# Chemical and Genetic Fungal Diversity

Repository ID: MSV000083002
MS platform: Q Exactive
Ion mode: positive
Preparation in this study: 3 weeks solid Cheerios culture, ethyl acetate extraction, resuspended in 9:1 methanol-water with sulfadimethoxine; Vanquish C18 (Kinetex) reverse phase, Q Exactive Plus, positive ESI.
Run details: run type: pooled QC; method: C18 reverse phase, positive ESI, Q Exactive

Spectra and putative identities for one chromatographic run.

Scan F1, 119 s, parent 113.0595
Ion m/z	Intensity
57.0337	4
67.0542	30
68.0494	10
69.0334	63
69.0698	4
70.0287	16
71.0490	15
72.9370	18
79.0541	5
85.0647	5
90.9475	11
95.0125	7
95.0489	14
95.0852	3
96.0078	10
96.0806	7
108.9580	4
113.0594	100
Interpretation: Ion formula C6H9O2+; adduct and structure open. Possibly formed in the source. Confidence 1.00.
Fragment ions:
- 57.0337 = C3H5O+ (C3H4O lost)
- 67.0542 = C5H7+ (CH2O2 lost)
- 69.0334 = C4H5O+ (C2H4O lost)
- 69.0698 = C5H9+ (CO2 lost)
- 71.0490 = C4H7O+ (C2H2O lost)
- 85.0647 = C5H9O+ (CO lost)
- 95.0489 = C6H7O+ (H2O lost)
- 113.0594 = C6H9O2+ (precursor)

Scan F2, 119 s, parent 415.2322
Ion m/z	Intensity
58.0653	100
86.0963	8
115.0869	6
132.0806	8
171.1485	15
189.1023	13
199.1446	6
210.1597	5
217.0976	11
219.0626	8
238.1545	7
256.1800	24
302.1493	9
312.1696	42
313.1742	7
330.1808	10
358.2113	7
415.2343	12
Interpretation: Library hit: Tentoxin; C22H30N4O4; [M+H]+; CC(C)CC1NC(=O)C(C)N(C)C(=O)CNC(=O)C(=Cc2ccccc2)N(C)C1=O. Isomers are not excluded.
Fragment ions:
- 58.0653 = C3H8N+
- 86.0963 = C5H12N+
- 115.0869 = C5H11N2O+
- 132.0806 = C9H10N+
- 171.1485 = C9H19N2O+
- 189.1023 = C11H13N2O+
- 199.1446 = C10H19N2O2+
- 210.1597 = C11H20N3O+
- 217.0976 = C12H13N2O2+ (C10H18N2O2 lost)
- 238.1545 = C12H20N3O2+ (C10H11NO2 lost)
- 256.1800 = C16H22N3+ (C6H9NO4 lost)
- 302.1493 = C16H20N3O3+ (C6H11NO lost)
- 312.1696 = C18H22N3O2+ (C4H9NO2 lost)
- 330.1808 = C18H24N3O3+ (C4H7NO lost)
- 358.2113 = C20H28N3O3+ (C2H3NO lost)
- 415.2343 = C22H31N4O4+ (precursor)

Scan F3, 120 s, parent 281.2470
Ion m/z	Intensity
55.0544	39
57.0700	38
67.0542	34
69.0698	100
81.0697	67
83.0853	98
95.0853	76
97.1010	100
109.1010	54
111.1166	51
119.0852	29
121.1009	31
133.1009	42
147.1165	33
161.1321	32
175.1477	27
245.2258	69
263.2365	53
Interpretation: Ion formula C18H33O2+; adduct and structure open. Confidence 1.00.
Fragment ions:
- 55.0544 = C4H7+
- 57.0700 = C4H9+
- 67.0542 = C5H7+
- 69.0698 = C5H9+
- 81.0697 = C6H9+
- 83.0853 = C6H11+ (C12H22O2 lost)
- 95.0853 = C7H11+ (C11H22O2 lost)
- 97.1010 = C7H13+ (C11H20O2 lost)
- 109.1010 = C8H13+ (C10H20O2 lost)
- 111.1166 = C8H15+ (C10H18O2 lost)
- 119.0852 = C9H11+ (C9H22O2 lost)
- 121.1009 = C9H13+ (C9H20O2 lost)
- 133.1009 = C10H13+ (C8H20O2 lost)
- 147.1165 = C11H15+ (C7H18O2 lost)
- 245.2258 = C18H29+ (2 H2O lost)
- 263.2365 = C18H31O+ (H2O lost)

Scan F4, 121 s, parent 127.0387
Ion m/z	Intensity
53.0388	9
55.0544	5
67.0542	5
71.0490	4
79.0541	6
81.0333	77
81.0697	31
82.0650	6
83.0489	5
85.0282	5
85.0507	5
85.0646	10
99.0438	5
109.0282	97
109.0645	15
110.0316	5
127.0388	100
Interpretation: Ion formula C6H7O3+; adduct and structure open. Confidence 1.00.
Fragment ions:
- 53.0388 = C4H5+ (C2H2O3 lost)
- 55.0544 = C4H7+ (C2O3 lost)
- 71.0490 = C4H7O+ (C2O2 lost)
- 81.0333 = C5H5O+ (CH2O2 lost)
- 83.0489 = C5H7O+ (CO2 lost)
- 85.0282 = C4H5O2+ (C2H2O lost)
- 99.0438 = C5H7O2+ (CO lost)
- 109.0282 = C6H5O2+ (H2O lost)
- 127.0388 = C6H7O3+ (precursor)

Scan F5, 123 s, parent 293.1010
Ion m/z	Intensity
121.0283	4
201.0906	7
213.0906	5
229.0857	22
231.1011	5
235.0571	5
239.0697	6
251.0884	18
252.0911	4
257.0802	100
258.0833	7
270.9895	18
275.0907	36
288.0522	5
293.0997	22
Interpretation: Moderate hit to Altenuene, COc1cc(O)c2c(c1)C1=CC(O)C(O)CC1(C)OC2=O; C15H16O6 as [M+H]+. The formula is firmer than the structure.
Fragment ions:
- 213.0906 = C14H13O2+ (CH4O4 lost)
- 229.0857 = C14H13O3+ (CH2O2 + H2O lost)
- 231.1011 = C14H15O3+ (CH2O3 lost)
- 239.0697 = C15H11O3+ (3 H2O lost)
- 257.0802 = C15H13O4+ (2 H2O lost)
- 275.0907 = C15H15O5+ (H2O lost)
- 293.0997 = C15H17O6+ (precursor)

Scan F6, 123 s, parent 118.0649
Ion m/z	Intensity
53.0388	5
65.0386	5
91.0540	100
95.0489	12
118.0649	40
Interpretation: Ion formula C8H8N+; adduct and structure open. Confidence 1.00.
Fragment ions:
- 53.0388 = C4H5+ (C4H3N lost)
- 65.0386 = C5H5+ (C3H3N lost)
- 91.0540 = C7H7+ (HCN lost)
- 118.0649 = C8H8N+ (precursor)

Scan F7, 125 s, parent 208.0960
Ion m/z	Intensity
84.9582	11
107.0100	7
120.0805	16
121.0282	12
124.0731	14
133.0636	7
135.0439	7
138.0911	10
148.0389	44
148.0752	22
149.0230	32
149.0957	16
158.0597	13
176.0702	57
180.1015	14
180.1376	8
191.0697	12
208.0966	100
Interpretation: Tentative composition C11H14NO3+. Confidence 0.78.
Fragment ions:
- 120.0805 = C8H10N+ (C3H4O3 lost)
- 121.0282 = C7H5O2+ (C4H9NO lost)
- 133.0636 = C9H9O+ (C2H5NO2 lost)
- 135.0439 = C8H7O2+ (C3H7NO lost)
- 138.0911 = C8H12NO+ (C3H2O2 lost)
- 148.0389 = C8H6NO2+ (C3H8O lost)
- 148.0752 = C9H10NO+ (C2H4O2 lost)
- 149.0230 = C8H5O3+ (C3H9N lost)
- 149.0957 = C10H13O+ (CHNO2 lost)
- 158.0597 = C10H8NO+ (CH6O2 lost)
- 176.0702 = C10H10NO2+ (CH4O lost)
- 180.1015 = C10H14NO2+ (CO lost)
- 191.0697 = C11H11O3+ (NH3 lost)
- 208.0966 = C11H14NO3+ (precursor)

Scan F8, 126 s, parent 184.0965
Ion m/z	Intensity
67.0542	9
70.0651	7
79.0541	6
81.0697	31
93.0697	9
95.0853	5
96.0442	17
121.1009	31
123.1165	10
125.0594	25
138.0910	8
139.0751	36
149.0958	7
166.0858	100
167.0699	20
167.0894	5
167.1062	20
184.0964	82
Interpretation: Ion formula C9H14NO3+; adduct and structure open. Confidence 1.00.
Fragment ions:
- 67.0542 = C5H7+ (C4H7NO3 lost)
- 70.0651 = C4H8N+ (C5H6O3 lost)
- 79.0541 = C6H7+ (C3H7NO3 lost)
- 81.0697 = C6H9+ (C3H5NO3 lost)
- 93.0697 = C7H9+ (C2H5NO3 lost)
- 95.0853 = C7H11+ (C2H3NO3 lost)
- 96.0442 = C5H6NO+ (C4H8O2 lost)
- 125.0594 = C7H9O2+ (C2H5NO lost)
- 138.0910 = C8H12NO+ (CH2O2 lost)
- 139.0751 = C8H11O2+ (CH3NO lost)
- 166.0858 = C9H12NO2+ (H2O lost)
- 167.0699 = C9H11O3+ (NH3 lost)
- 184.0964 = C9H14NO3+ (precursor)
